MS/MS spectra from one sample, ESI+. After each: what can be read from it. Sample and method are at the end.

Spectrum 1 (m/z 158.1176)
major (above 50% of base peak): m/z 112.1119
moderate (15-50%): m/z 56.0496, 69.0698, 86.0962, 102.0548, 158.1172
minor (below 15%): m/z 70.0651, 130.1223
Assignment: Likely formula C8H15NO2 ([M+H]+, ion C8H16NO2+). Estimated probability 0.87. RT 8.4 min.
Possible structures for C8H15NO2 [M+H]+ (probability): 2-(ethenylamino)-4-methylpentanoic acid, C=CNC(CC(C)C)C(=O)O: 0.13 | 2-methyl-4-(2-methylpropyl)-1,3-oxazolidin-5-one, CC(C)CC1NC(C)OC1=O: 0.04 | something else: 0.83

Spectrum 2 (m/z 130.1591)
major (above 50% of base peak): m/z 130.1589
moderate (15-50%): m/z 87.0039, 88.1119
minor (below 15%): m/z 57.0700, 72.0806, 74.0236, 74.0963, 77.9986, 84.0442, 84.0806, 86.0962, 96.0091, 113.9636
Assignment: Ion formula C8H20N+; adduct and structure open. Class: Organonitrogen compounds. Estimated probability 1.00. RT 8.7 min.

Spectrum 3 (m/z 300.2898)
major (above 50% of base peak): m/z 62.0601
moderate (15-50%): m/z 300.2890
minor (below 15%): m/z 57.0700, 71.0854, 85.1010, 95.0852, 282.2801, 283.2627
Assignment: Level 2: Palmitoylethanolamide | C18H37NO2 | [M+H]+ | CCCCCCCCCCCCCCCC(=O)NCCO Chain isomers are possible. Compound class: Carboximidic acids and derivatives. RT 8.5 min.

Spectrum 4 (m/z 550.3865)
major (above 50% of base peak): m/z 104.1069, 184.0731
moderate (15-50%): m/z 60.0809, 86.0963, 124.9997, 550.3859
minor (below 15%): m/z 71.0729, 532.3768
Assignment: [M+H]+ of LPC 20:1, C28H56NO7P (rule-based lipid annotation). RT 8.4 min.

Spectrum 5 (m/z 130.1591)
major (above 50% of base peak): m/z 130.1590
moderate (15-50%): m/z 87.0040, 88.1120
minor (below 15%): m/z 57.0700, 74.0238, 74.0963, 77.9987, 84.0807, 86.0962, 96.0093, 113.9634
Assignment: Ion formula C8H20N+; adduct and structure open. Class: Organonitrogen compounds. Estimated probability 1.00. RT 8.4 min.

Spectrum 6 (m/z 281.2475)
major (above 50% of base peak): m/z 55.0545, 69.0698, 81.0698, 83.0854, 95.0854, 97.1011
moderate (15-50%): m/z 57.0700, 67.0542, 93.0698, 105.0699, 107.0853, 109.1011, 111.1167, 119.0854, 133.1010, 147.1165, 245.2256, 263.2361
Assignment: Ion formula C18H33O2+; adduct and structure open. Class: Fatty Acyls. Estimated probability 1.00. RT 8.6 min.

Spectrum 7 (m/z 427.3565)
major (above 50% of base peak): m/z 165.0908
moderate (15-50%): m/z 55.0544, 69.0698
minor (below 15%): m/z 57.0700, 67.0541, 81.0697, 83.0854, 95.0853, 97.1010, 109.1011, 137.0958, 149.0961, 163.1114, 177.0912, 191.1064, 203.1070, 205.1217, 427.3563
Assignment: Ion formula C29H47O2+; adduct and structure open. Class: Prenol lipids. Estimated probability 0.99. RT 8.7 min.

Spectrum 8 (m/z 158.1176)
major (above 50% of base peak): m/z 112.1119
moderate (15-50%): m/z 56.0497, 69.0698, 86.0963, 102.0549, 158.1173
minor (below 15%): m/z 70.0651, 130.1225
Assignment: Likely formula C8H15NO2 ([M+H]+, ion C8H16NO2+). Class: Carboxylic acids and derivatives. Estimated probability 0.87. RT 8.6 min.
Possible structures for C8H15NO2 [M+H]+ (probability): 2-(ethenylamino)-4-methylpentanoic acid, C=CNC(CC(C)C)C(=O)O: 0.13 | 2-methyl-4-(2-methylpropyl)-1,3-oxazolidin-5-one, CC(C)CC1NC(C)OC1=O: 0.04 | something else: 0.83

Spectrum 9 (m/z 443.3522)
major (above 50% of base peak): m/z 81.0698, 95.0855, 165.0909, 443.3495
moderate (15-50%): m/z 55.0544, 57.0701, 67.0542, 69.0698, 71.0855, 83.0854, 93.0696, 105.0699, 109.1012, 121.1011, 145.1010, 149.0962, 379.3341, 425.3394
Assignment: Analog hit: ergocalciferol | C=C1CCC(O)CC1=CC=C1CCCC2(C)C1CCC2C(C)C=CC(C)C(C)C | [M+H]+ | delta +46.0055 | +CH2O2. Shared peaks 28, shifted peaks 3. So [M+H]+ of C29H46O3. Treat the relationship as a lead only. RT 8.6 min.

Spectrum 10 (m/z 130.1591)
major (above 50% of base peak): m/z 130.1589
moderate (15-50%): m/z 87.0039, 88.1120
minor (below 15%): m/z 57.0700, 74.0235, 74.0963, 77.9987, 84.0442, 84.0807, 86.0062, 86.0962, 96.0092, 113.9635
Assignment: Ion formula C8H20N+; adduct and structure open. Class: Organonitrogen compounds. Estimated probability 1.00. RT 8.5 min.

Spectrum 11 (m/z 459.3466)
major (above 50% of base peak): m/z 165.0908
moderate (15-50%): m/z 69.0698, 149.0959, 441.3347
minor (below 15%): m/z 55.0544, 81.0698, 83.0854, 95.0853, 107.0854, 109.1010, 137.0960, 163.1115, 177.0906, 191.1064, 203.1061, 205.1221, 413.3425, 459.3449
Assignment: Likely formula C29H46O4 ([M+H]+, ion C29H47O4+). Class: Prenol lipids. Estimated probability 0.73. RT 8.6 min.
Possible structures for C29H46O4 [M+H]+ (probability): CC(=CCCC(C)CCCC(C)CCCC1(C)CCc2c(C)c(O)c(C)c(C)c2O1)C(=O)O (in silico): 0.14 | Cc1c(C)c2c(c(C=O)c1O)CCC(C)(C(=O)CCC(C)CCCC(C)CCCC(C)C)O2: 0.10 | something else: 0.76

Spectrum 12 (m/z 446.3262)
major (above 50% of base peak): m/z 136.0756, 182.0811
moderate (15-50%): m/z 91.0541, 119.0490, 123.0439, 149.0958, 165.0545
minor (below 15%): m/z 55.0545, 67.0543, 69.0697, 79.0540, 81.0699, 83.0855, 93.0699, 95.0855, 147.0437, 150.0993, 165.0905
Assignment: Ion formula C27H44NO4+; adduct and structure open. Class: Carboxylic acids and derivatives. Estimated probability 1.00. RT 8.4 min.

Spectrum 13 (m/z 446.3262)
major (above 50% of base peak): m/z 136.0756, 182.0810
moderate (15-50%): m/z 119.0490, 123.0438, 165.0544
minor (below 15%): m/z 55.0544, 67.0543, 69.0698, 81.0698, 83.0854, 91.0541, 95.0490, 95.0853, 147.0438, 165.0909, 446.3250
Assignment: Ion formula C27H44NO4+; adduct and structure open. Class: Carboxylic acids and derivatives. Estimated probability 1.00. RT 8.5 min.

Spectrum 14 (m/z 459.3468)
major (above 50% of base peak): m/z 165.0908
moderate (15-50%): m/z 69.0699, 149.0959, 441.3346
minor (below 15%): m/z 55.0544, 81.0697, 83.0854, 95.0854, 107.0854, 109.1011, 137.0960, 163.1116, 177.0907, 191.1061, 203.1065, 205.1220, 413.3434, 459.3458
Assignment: Ion formula C29H47O4+; adduct and structure open. Class: Prenol lipids. Estimated probability 1.00. RT 8.6 min.

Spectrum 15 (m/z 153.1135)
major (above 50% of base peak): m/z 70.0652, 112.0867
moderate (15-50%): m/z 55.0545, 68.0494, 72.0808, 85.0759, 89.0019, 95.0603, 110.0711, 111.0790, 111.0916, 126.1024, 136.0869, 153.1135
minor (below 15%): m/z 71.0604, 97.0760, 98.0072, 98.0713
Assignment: Ion formula C7H13N4+; adduct and structure open. Estimated probability 0.99. RT 8.6 min.

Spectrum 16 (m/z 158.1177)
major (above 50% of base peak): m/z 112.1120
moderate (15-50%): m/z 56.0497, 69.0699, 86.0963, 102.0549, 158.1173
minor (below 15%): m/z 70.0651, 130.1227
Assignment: Likely formula C8H15NO2 ([M+H]+, ion C8H16NO2+). Estimated probability 0.87. RT 8.5 min.
Possible structures for C8H15NO2 [M+H]+ (probability): 2-(ethenylamino)-4-methylpentanoic acid, C=CNC(CC(C)C)C(=O)O: 0.13 | 2-methyl-4-(2-methylpropyl)-1,3-oxazolidin-5-one, CC(C)CC1NC(C)OC1=O: 0.04 | something else: 0.83

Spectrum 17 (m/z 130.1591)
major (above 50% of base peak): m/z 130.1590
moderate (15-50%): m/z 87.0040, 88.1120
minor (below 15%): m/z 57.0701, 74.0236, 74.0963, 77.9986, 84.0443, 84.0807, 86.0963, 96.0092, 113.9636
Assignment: Ion formula C8H20N+; adduct and structure open. Class: Organonitrogen compounds. Estimated probability 1.00. RT 8.6 min.

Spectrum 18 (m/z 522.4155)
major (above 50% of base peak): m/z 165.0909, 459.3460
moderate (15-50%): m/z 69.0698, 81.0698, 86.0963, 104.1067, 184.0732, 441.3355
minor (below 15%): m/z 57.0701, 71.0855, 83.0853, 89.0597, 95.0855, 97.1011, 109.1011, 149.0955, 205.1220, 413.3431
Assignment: Formula only (level 4): ion C31H56NO5+; adduct uncertain. RT 8.5 min.

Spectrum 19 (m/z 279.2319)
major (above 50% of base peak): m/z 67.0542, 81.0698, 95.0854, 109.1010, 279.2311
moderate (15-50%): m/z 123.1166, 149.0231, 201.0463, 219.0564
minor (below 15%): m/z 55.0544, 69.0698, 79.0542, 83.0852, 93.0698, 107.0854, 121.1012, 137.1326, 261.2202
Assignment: Ion formula C18H31O2+; adduct and structure open. Class: Fatty Acyls. Estimated probability 1.00. RT 8.5 min.

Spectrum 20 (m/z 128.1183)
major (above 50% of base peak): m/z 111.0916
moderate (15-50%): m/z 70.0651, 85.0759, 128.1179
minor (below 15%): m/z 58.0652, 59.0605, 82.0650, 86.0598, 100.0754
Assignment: Likely formula C6H13N3 ([M+H]+, ion C6H14N3+). Estimated probability 0.91. RT 8.6 min.
Possible structures for C6H13N3 [M+H]+ (probability): 2-(2-methyl-4,5-dihydroimidazol-1-yl)ethanamine, CC1=NCCN1CCN: 0.23 | (2-methyl-1,4,5,6-tetrahydropyrimidin-6-yl)methanamine, CC1=NCCC(CN)N1: 0.06 | 2,6-dimethyl-1,4,5,6-tetrahydropyrimidin-4-amine, CC1=NC(N)CC(C)N1: 0.04 | something else: 0.67

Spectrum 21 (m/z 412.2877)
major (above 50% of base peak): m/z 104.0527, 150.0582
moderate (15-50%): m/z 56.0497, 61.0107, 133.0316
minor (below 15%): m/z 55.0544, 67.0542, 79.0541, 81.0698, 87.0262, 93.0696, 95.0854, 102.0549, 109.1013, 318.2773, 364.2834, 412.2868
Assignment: FA 18:2 amide of methionine, C23H41NO3S, [M+H]+ (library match). Class: N-acyl amide. RT 8.6 min.

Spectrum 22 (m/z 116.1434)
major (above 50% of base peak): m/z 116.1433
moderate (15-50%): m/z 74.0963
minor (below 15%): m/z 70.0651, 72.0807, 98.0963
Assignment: Likely formula C7H17N ([M+H]+, ion C7H18N+). Class: Organonitrogen compounds. Estimated probability 0.96. RT 8.6 min.
Possible structures for C7H17N [M+H]+ (probability): N,N-diethylpropan-2-amine, CCN(CC)C(C)C: 0.10 | CCCN(CC)CC: 0.06 | something else: 0.84

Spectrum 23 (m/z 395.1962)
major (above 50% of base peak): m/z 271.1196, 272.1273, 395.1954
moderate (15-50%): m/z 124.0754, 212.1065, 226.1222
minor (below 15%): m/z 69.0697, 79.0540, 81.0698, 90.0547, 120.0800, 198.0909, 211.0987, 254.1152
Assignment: Level 4: C23H26N2O4 | [M+H]+. RT 8.5 min.

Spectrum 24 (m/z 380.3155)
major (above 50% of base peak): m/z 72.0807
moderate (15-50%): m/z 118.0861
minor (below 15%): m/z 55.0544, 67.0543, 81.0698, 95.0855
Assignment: Likely formula C23H41NO3 ([M+H]+, ion C23H42NO3+). Class: Carboxylic acids and derivatives. Estimated probability 0.97. RT 8.5 min.

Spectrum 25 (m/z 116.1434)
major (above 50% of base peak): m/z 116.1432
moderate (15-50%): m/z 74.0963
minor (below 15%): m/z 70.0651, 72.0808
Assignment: Likely formula C7H17N ([M+H]+, ion C7H18N+). Class: Organonitrogen compounds. Estimated probability 0.97. RT 8.5 min.
Possible structures for C7H17N [M+H]+ (probability): N,N-diethylpropan-2-amine, CCN(CC)C(C)C: 0.10 | CCCN(CC)CC: 0.06 | something else: 0.84

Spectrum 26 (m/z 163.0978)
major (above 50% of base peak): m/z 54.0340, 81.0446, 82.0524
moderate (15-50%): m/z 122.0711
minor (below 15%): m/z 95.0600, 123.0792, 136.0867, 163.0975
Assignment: Ion formula C8H11N4+; adduct and structure open. Estimated probability 1.00. RT 8.6 min.

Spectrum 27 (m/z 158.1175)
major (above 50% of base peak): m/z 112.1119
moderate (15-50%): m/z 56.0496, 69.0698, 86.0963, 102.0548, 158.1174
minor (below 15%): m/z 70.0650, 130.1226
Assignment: Likely formula C8H15NO2 ([M+H]+, ion C8H16NO2+). Estimated probability 0.87. RT 8.5 min.
Possible structures for C8H15NO2 [M+H]+ (probability): 2-(ethenylamino)-4-methylpentanoic acid, C=CNC(CC(C)C)C(=O)O: 0.13 | 2-methyl-4-(2-methylpropyl)-1,3-oxazolidin-5-one, CC(C)CC1NC(C)OC1=O: 0.04 | something else: 0.83

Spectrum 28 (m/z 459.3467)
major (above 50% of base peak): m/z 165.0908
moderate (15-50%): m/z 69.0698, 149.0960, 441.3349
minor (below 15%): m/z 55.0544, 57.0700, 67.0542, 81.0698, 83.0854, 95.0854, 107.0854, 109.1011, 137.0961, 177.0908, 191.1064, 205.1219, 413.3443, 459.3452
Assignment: Ion formula C29H47O4+; adduct and structure open. Class: Prenol lipids. Estimated probability 1.00. RT 8.5 min.

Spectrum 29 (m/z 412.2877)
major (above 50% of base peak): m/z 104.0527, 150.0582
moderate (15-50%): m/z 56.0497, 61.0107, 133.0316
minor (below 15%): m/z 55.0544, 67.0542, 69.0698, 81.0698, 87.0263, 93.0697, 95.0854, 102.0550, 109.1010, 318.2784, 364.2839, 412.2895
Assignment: FA 18:2 amide of methionine, C23H41NO3S, [M+H]+ (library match). Compound class: N-acyl amide. RT 8.4 min.

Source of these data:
Organism: Mus musculus
Instrument: Q Exactive
Study: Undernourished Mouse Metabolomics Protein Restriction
